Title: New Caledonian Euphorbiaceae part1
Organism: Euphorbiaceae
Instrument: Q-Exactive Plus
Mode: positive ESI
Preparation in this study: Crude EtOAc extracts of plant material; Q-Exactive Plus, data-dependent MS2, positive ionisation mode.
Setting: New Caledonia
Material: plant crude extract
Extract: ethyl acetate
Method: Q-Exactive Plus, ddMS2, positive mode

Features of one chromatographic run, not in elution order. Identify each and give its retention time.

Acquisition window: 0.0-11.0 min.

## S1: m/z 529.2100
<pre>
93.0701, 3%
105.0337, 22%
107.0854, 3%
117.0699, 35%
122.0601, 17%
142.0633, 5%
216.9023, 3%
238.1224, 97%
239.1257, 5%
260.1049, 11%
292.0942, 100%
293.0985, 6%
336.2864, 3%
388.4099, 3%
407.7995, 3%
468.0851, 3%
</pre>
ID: Tentative: Asperphenamate (C32H30N2O4, [M+Na]+), O=C(NC(COC(=O)C(Cc1ccccc1)NC(=O)c1ccccc1)Cc1ccccc1)c1ccccc1, or a close isomer. Observed at 5.4 min.
Assigned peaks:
- m/z 105.0337 C7H5O+
- m/z 117.0699 C9H9+
- m/z 122.0601 C7H8NO+
- m/z 238.1224 C16H16NO+
- m/z 260.1049 C16H15NNaO+
- m/z 292.0942 C16H15NNaO3+

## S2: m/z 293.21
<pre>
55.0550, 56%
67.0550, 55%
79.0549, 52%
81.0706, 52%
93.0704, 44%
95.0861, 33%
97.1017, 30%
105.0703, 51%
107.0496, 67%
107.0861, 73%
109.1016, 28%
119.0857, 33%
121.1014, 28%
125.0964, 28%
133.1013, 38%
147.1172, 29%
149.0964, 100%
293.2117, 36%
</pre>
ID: FA 18:3;O2, C18H30O4, [M+H-H2O]+ (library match). Observed at 5.7 min.
Assigned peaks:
- m/z 55.0550 C4H7+
- m/z 67.0550 C5H7+
- m/z 79.0549 C6H7+
- m/z 81.0706 C6H9+
- m/z 93.0704 C7H9+
- m/z 95.0861 C7H11+
- m/z 97.1017 C7H13+
- m/z 105.0703 C8H9+
- m/z 107.0496 C7H7O+
- m/z 107.0861 C8H11+
- m/z 109.1016 C8H13+
- m/z 119.0857 C9H11+
- m/z 125.0964 C8H13O+
- m/z 147.1172 C11H15+
- m/z 149.0964 C10H13O+
- m/z 293.2117 C18H29O3+ (precursor)

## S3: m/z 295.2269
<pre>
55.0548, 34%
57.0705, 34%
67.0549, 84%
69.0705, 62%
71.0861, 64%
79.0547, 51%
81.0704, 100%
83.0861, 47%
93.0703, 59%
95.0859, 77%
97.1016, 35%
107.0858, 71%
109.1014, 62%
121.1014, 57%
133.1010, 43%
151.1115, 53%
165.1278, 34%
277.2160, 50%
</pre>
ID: FA 18:3;O, C18H30O3, [M+H]+ (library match). Only the carbons, unsaturation and extra oxygens of the chain are known. Observed at 5.2 min.
Assigned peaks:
- m/z 55.0548 C4H7+
- m/z 57.0705 C4H9+
- m/z 67.0549 C5H7+
- m/z 69.0705 C5H9+
- m/z 71.0861 C5H11+
- m/z 79.0547 C6H7+
- m/z 81.0704 C6H9+
- m/z 83.0861 C6H11+
- m/z 93.0703 C7H9+
- m/z 95.0859 C7H11+
- m/z 97.1016 C7H13+
- m/z 107.0858 C8H11+
- m/z 109.1014 C8H13+
- m/z 151.1115 C10H15O+
- m/z 165.1278 C11H17O+
- m/z 277.2160 C18H29O2+ (loss of H2O)

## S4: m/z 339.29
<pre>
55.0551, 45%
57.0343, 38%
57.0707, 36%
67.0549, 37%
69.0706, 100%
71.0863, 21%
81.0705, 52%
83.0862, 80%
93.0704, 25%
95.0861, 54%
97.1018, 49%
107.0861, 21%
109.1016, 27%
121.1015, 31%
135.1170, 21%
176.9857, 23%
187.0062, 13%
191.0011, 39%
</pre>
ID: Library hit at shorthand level: MG 18:1 | C21H40O4 | [M+H-H2O]+. Observed at 7.4 min.
Assigned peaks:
- m/z 55.0551 C4H7+
- m/z 57.0343 C3H5O+
- m/z 57.0707 C4H9+
- m/z 67.0549 C5H7+
- m/z 69.0706 C5H9+
- m/z 71.0863 C5H11+
- m/z 81.0705 C6H9+
- m/z 83.0862 C6H11+
- m/z 93.0704 C7H9+
- m/z 95.0861 C7H11+
- m/z 97.1018 C7H13+
- m/z 107.0861 C8H11+
- m/z 109.1016 C8H13+

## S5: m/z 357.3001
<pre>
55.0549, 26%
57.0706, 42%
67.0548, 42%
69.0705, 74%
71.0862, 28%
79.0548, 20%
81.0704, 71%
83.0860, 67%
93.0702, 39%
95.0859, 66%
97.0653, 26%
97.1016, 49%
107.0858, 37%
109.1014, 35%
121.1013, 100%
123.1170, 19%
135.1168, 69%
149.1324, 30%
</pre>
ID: MG 18:1, C21H40O4, [M+H]+ (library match). Observed at 6.1 min.
Assigned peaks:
- m/z 55.0549 C4H7+
- m/z 57.0706 C4H9+
- m/z 67.0548 C5H7+
- m/z 69.0705 C5H9+
- m/z 71.0862 C5H11+
- m/z 79.0548 C6H7+
- m/z 81.0704 C6H9+
- m/z 83.0860 C6H11+
- m/z 93.0702 C7H9+
- m/z 95.0859 C7H11+
- m/z 97.0653 C6H9O+
- m/z 97.1016 C7H13+
- m/z 107.0858 C8H11+
- m/z 109.1014 C8H13+
- m/z 123.1170 C9H15+
- m/z 149.1324 C11H17+

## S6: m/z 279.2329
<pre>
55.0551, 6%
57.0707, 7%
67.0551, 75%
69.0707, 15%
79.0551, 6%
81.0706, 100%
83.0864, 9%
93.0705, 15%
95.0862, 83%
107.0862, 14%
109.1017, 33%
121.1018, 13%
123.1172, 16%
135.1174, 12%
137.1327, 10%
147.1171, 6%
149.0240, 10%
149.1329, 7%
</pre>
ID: FA 18:2;O, C18H32O3, [M+H-H2O]+ (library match). Observed at 8.5 min.
Assigned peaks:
- m/z 55.0551 C4H7+
- m/z 57.0707 C4H9+
- m/z 67.0551 C5H7+
- m/z 69.0707 C5H9+
- m/z 79.0551 C6H7+
- m/z 81.0706 C6H9+
- m/z 83.0864 C6H11+
- m/z 93.0705 C7H9+
- m/z 95.0862 C7H11+
- m/z 107.0862 C8H11+
- m/z 109.1017 C8H13+
- m/z 123.1172 C9H15+
- m/z 137.1327 C10H17+
- m/z 147.1171 C11H15+
- m/z 149.1329 C11H17+

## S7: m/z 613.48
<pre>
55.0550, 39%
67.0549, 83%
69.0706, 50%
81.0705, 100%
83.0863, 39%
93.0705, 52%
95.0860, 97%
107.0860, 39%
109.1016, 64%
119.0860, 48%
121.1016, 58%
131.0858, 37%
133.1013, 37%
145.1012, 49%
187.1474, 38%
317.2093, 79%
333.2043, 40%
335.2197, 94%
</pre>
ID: Lipid DG 36:6 (C39H64O5, [M+H]+), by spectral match. Sum composition; the individual chains are not resolved. Observed at 7.9 min.
Assigned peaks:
- m/z 55.0550 C4H7+
- m/z 67.0549 C5H7+
- m/z 69.0706 C5H9+
- m/z 81.0705 C6H9+
- m/z 83.0863 C6H11+
- m/z 93.0705 C7H9+
- m/z 95.0860 C7H11+
- m/z 107.0860 C8H11+
- m/z 109.1016 C8H13+
- m/z 119.0860 C9H11+
- m/z 131.0858 C10H11+
- m/z 145.1012 C11H13+

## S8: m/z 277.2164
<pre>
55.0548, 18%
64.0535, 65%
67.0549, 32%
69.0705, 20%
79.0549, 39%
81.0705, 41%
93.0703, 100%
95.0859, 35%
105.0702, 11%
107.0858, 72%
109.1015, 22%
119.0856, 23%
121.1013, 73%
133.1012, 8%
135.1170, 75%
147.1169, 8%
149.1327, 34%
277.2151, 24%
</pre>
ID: [M+H-H2O]+ of FA 18:3;O, C18H30O3; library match, given at the level the spectrum supports. The places of the oxygens and of any double bond are not determined. Observed at 9.5 min.
Assigned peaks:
- m/z 55.0548 C4H7+
- m/z 67.0549 C5H7+
- m/z 69.0705 C5H9+
- m/z 79.0549 C6H7+
- m/z 81.0705 C6H9+
- m/z 93.0703 C7H9+
- m/z 95.0859 C7H11+
- m/z 105.0702 C8H9+
- m/z 107.0858 C8H11+
- m/z 109.1015 C8H13+
- m/z 119.0856 C9H11+
- m/z 147.1169 C11H15+
- m/z 149.1327 C11H17+
- m/z 277.2151 C18H29O2+ (precursor)

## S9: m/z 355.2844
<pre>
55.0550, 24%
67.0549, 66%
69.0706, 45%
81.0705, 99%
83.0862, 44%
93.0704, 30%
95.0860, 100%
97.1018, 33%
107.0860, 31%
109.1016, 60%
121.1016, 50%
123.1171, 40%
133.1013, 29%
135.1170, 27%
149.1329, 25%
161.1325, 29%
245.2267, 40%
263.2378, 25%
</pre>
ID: Tentative: MG 18:2 (C21H38O4, [M+H]+). Observed at 7.0 min.
Assigned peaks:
- m/z 81.0705 C6H9+
- m/z 83.0862 C6H11+
- m/z 93.0704 C7H9+
- m/z 95.0860 C7H11+
- m/z 97.1018 C7H13+
- m/z 107.0860 C8H11+
- m/z 109.1016 C8H13+
- m/z 123.1171 C9H15+
- m/z 149.1329 C11H17+
- m/z 161.1325 C12H17+
- m/z 245.2267 C18H29+
- m/z 263.2378 C18H31O+ (loss of C3H8O3)

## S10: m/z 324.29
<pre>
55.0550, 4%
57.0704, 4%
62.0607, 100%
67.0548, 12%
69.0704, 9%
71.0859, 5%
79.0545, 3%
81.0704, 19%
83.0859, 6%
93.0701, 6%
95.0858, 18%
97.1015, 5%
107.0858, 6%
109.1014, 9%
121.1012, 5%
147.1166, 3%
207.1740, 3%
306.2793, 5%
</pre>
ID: Lipid NAE 18:2 (C20H37NO2, [M+H]+), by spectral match. Observed at 6.5 min.
Assigned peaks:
- m/z 55.0550 C4H7+
- m/z 57.0704 C4H9+
- m/z 62.0607 C2H8NO+
- m/z 67.0548 C5H7+
- m/z 69.0704 C5H9+
- m/z 71.0859 C5H11+
- m/z 79.0545 C6H7+
- m/z 81.0704 C6H9+
- m/z 83.0859 C6H11+
- m/z 93.0701 C7H9+
- m/z 95.0858 C7H11+
- m/z 97.1015 C7H13+
- m/z 107.0858 C8H11+
- m/z 109.1014 C8H13+
- m/z 147.1166 C11H15+
- m/z 306.2793 C20H36NO+ (loss of H2O)

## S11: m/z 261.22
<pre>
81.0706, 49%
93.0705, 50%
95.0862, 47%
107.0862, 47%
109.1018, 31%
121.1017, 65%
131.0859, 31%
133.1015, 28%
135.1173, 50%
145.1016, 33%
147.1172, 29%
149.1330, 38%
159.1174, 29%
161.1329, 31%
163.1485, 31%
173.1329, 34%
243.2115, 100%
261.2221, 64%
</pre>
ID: C18H30O2, seen as [M+H-H2O]+: FA 18:3. Double-bond position and branching are not determined. Observed at 6.9 min.
Assigned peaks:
- m/z 81.0706 C6H9+
- m/z 93.0705 C7H9+
- m/z 95.0862 C7H11+
- m/z 107.0862 C8H11+
- m/z 109.1018 C8H13+
- m/z 131.0859 C10H11+
- m/z 145.1016 C11H13+
- m/z 147.1172 C11H15+
- m/z 149.1330 C11H17+
- m/z 159.1174 C12H15+
- m/z 161.1329 C12H17+
- m/z 163.1485 C12H19+ (loss of C6H10O)
- m/z 173.1329 C13H17+ (loss of C5H12O)
- m/z 243.2115 C18H27+ (loss of H2O)
- m/z 261.2221 C18H29O+ (precursor)

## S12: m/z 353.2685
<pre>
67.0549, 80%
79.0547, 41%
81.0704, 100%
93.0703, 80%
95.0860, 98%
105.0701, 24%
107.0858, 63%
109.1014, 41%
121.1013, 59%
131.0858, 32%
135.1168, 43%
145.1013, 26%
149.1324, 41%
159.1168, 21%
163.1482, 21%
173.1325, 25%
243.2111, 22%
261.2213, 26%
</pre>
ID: MG 18:3, C21H36O4, [M+H]+ (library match). Observed at 5.3 min.
Assigned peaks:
- m/z 67.0549 C5H7+
- m/z 79.0547 C6H7+
- m/z 81.0704 C6H9+
- m/z 93.0703 C7H9+
- m/z 95.0860 C7H11+
- m/z 105.0701 C8H9+
- m/z 107.0858 C8H11+
- m/z 109.1014 C8H13+
- m/z 131.0858 C10H11+
- m/z 145.1013 C11H13+
- m/z 149.1324 C11H17+
- m/z 159.1168 C12H15+
- m/z 163.1482 C12H19+
- m/z 173.1325 C13H17+
- m/z 243.2111 C18H27+
- m/z 261.2213 C18H29O+ (loss of C3H8O3)

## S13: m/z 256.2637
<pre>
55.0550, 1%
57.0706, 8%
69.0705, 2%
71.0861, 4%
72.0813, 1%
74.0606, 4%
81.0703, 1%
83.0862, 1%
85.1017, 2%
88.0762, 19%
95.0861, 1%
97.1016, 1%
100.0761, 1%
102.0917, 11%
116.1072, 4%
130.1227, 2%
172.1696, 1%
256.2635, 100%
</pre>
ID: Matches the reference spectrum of Palmitamide. Formula C16H33NO, ion [M+H]+, structure C(CCCCCCCCCCCCCC)C(N)=O. The spectrum does not place double bonds or branches. Observed at 7.1 min.
Assigned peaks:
- m/z 55.0550 C4H7+
- m/z 57.0706 C4H9+
- m/z 69.0705 C5H9+
- m/z 71.0861 C5H11+
- m/z 74.0606 C3H8NO+
- m/z 81.0703 C6H9+
- m/z 83.0862 C6H11+
- m/z 85.1017 C6H13+
- m/z 88.0762 C4H10NO+
- m/z 95.0861 C7H11+
- m/z 97.1016 C7H13+
- m/z 100.0761 C5H10NO+
- m/z 102.0917 C5H12NO+
- m/z 116.1072 C6H14NO+
- m/z 130.1227 C7H16NO+
- m/z 172.1696 C10H22NO+ (loss of C6H12)
- m/z 256.2635 C16H34NO+ (precursor)

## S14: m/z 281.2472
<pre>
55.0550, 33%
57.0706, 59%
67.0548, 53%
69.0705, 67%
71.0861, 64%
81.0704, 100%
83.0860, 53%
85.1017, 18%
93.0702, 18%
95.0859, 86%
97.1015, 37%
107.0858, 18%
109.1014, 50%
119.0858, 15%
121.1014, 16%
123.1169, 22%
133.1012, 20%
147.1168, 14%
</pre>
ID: C18H32O2, seen as [M+H]+: FA 18:2. Observed at 5.4 min.
Assigned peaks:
- m/z 55.0550 C4H7+
- m/z 57.0706 C4H9+
- m/z 67.0548 C5H7+
- m/z 69.0705 C5H9+
- m/z 71.0861 C5H11+
- m/z 81.0704 C6H9+
- m/z 83.0860 C6H11+
- m/z 93.0702 C7H9+
- m/z 95.0859 C7H11+
- m/z 97.1015 C7H13+
- m/z 107.0858 C8H11+
- m/z 109.1014 C8H13+
- m/z 119.0858 C9H11+
- m/z 123.1169 C9H15+
- m/z 147.1168 C11H15+

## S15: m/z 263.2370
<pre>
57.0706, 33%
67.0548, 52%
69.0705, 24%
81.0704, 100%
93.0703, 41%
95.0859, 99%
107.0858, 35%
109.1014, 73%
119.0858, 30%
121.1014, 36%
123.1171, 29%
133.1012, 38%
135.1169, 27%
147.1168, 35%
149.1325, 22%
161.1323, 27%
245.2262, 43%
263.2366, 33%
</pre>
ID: FA 18:2, C18H32O2, [M+H-H2O]+ (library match). Observed at 5.2 min.
Assigned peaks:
- m/z 57.0706 C4H9+
- m/z 67.0548 C5H7+
- m/z 69.0705 C5H9+
- m/z 81.0704 C6H9+
- m/z 93.0703 C7H9+
- m/z 95.0859 C7H11+
- m/z 107.0858 C8H11+
- m/z 109.1014 C8H13+
- m/z 119.0858 C9H11+
- m/z 123.1171 C9H15+
- m/z 147.1168 C11H15+
- m/z 149.1325 C11H17+
- m/z 161.1323 C12H17+
- m/z 263.2366 C18H31O+ (precursor)

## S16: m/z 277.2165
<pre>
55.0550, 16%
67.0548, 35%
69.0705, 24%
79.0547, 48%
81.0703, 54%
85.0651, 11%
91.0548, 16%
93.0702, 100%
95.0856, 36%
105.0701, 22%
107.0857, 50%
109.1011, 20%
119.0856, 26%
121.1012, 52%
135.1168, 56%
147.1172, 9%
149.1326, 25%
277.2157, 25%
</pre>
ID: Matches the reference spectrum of FA 18:3;O: C18H30O3, ion [M+H-H2O]+. Only the carbons, unsaturation and extra oxygens of the chain are known. Observed at 10.7 min.
Assigned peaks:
- m/z 55.0550 C4H7+
- m/z 67.0548 C5H7+
- m/z 69.0705 C5H9+
- m/z 79.0547 C6H7+
- m/z 81.0703 C6H9+
- m/z 85.0651 C5H9O+
- m/z 91.0548 C7H7+
- m/z 93.0702 C7H9+
- m/z 95.0856 C7H11+
- m/z 105.0701 C8H9+
- m/z 107.0857 C8H11+
- m/z 109.1011 C8H13+
- m/z 119.0856 C9H11+
- m/z 147.1172 C11H15+
- m/z 149.1326 C11H17+
- m/z 277.2157 C18H29O2+ (precursor)

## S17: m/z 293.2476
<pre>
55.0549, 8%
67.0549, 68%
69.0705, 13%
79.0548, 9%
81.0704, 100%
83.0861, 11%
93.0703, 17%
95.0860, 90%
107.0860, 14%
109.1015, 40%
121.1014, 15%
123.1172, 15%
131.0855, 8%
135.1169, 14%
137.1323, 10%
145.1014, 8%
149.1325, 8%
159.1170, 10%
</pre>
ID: Lipid FA 18:3 methyl ester (C19H32O2, [M+H]+), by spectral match. The chain is known only by its carbons and double bonds. Observed at 6.7 min.
Assigned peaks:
- m/z 55.0549 C4H7+
- m/z 67.0549 C5H7+
- m/z 69.0705 C5H9+
- m/z 79.0548 C6H7+
- m/z 81.0704 C6H9+
- m/z 83.0861 C6H11+
- m/z 93.0703 C7H9+
- m/z 95.0860 C7H11+
- m/z 107.0860 C8H11+
- m/z 109.1015 C8H13+
- m/z 123.1172 C9H15+
- m/z 131.0855 C10H11+
- m/z 137.1323 C10H17+
- m/z 145.1014 C11H13+
- m/z 149.1325 C11H17+
- m/z 159.1170 C12H15+

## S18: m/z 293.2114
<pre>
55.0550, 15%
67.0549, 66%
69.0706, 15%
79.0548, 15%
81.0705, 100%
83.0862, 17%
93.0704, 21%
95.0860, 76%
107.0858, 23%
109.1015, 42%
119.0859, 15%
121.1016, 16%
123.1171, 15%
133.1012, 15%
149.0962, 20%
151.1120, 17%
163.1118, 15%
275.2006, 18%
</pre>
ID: C18H32O5, seen as [M+H-2H2O]+: FA 18:2;O3. The places of the oxygens and of any double bond are not determined. Observed at 6.6 min.
Assigned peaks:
- m/z 55.0550 C4H7+
- m/z 67.0549 C5H7+
- m/z 69.0706 C5H9+
- m/z 79.0548 C6H7+
- m/z 81.0705 C6H9+
- m/z 83.0862 C6H11+
- m/z 93.0704 C7H9+
- m/z 95.0860 C7H11+
- m/z 107.0858 C8H11+
- m/z 109.1015 C8H13+
- m/z 119.0859 C9H11+
- m/z 123.1171 C9H15+
- m/z 149.0962 C10H13O+
- m/z 151.1120 C10H15O+
- m/z 163.1118 C11H15O+
- m/z 275.2006 C18H27O2+ (loss of H2O)

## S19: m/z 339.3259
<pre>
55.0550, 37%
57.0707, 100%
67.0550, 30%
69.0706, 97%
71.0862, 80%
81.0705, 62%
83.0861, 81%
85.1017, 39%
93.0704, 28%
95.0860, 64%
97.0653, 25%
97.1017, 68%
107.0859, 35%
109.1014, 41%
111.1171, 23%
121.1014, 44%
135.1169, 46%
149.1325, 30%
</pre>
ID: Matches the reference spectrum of FA 22:1: C22H42O2, ion [M+H]+. Observed at 7.6 min.
Assigned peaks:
- m/z 55.0550 C4H7+
- m/z 57.0707 C4H9+
- m/z 67.0550 C5H7+
- m/z 69.0706 C5H9+
- m/z 71.0862 C5H11+
- m/z 81.0705 C6H9+
- m/z 83.0861 C6H11+
- m/z 85.1017 C6H13+
- m/z 93.0704 C7H9+
- m/z 95.0860 C7H11+
- m/z 97.0653 C6H9O+
- m/z 97.1017 C7H13+
- m/z 107.0859 C8H11+
- m/z 109.1014 C8H13+
- m/z 111.1171 C8H15+
- m/z 149.1325 C11H17+

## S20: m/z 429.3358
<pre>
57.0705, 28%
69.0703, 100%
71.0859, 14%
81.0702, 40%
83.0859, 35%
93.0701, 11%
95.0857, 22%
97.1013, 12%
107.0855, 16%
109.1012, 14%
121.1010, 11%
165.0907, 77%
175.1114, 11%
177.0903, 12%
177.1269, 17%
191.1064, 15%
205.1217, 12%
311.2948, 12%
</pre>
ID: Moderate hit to Ergosterol peroxide, C123C=CC4(OO1)C1CCC(C(C)C=CC(C)C(C)C)C1(C)CCC4C2(C)CCC(O)C3; C28H44O3 as [M+H]+. The formula is firmer than the structure. Observed at 8.2 min.
Assigned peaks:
- m/z 57.0705 C4H9+
- m/z 69.0703 C5H9+
- m/z 71.0859 C5H11+
- m/z 81.0702 C6H9+
- m/z 83.0859 C6H11+
- m/z 93.0701 C7H9+
- m/z 95.0857 C7H11+
- m/z 97.1013 C7H13+
- m/z 107.0855 C8H11+
- m/z 109.1012 C8H13+
- m/z 175.1114 C12H15O+
- m/z 191.1064 C12H15O2+
- m/z 311.2948 C20H39O2+

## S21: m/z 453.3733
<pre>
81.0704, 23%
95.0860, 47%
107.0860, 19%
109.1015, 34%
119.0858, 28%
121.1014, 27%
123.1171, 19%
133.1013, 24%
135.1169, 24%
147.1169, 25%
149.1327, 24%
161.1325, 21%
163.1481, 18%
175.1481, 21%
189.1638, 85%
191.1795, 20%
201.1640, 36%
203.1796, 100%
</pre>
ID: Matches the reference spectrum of Katonic acid methyl ester. Formula C31H50O3, ion [M+H-H2O]+, structure COC(=O)C1(C)CCC2(C)CCC3(C)C(=CCC4C5(C)CCC(O)C(C)(C)C5CCC43C)C2C1. A positional isomer or stereoisomer could give the same spectrum. Observed at 8.2 min.
Assigned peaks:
- m/z 81.0704 C6H9+
- m/z 95.0860 C7H11+
- m/z 107.0860 C8H11+
- m/z 109.1015 C8H13+
- m/z 119.0858 C9H11+
- m/z 123.1171 C9H15+
- m/z 147.1169 C11H15+
- m/z 149.1327 C11H17+
- m/z 161.1325 C12H17+
- m/z 163.1481 C12H19+
- m/z 175.1481 C13H19+
- m/z 189.1638 C14H21+
- m/z 191.1795 C14H23+
- m/z 201.1640 C15H21+
- m/z 203.1796 C15H23+

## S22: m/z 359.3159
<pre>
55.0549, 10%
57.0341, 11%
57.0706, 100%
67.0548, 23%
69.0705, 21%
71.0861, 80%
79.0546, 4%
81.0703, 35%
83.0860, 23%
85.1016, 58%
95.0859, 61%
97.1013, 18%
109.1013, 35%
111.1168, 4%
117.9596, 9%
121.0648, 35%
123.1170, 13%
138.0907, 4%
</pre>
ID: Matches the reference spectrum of MG 18:0: C21H42O4, ion [M+H]+. Observed at 6.7 min.
Assigned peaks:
- m/z 55.0549 C4H7+
- m/z 57.0341 C3H5O+
- m/z 57.0706 C4H9+
- m/z 67.0548 C5H7+
- m/z 69.0705 C5H9+
- m/z 71.0861 C5H11+
- m/z 79.0546 C6H7+
- m/z 81.0703 C6H9+
- m/z 83.0860 C6H11+
- m/z 85.1016 C6H13+
- m/z 95.0859 C7H11+
- m/z 97.1013 C7H13+
- m/z 109.1013 C8H13+
- m/z 111.1168 C8H15+
- m/z 123.1170 C9H15+
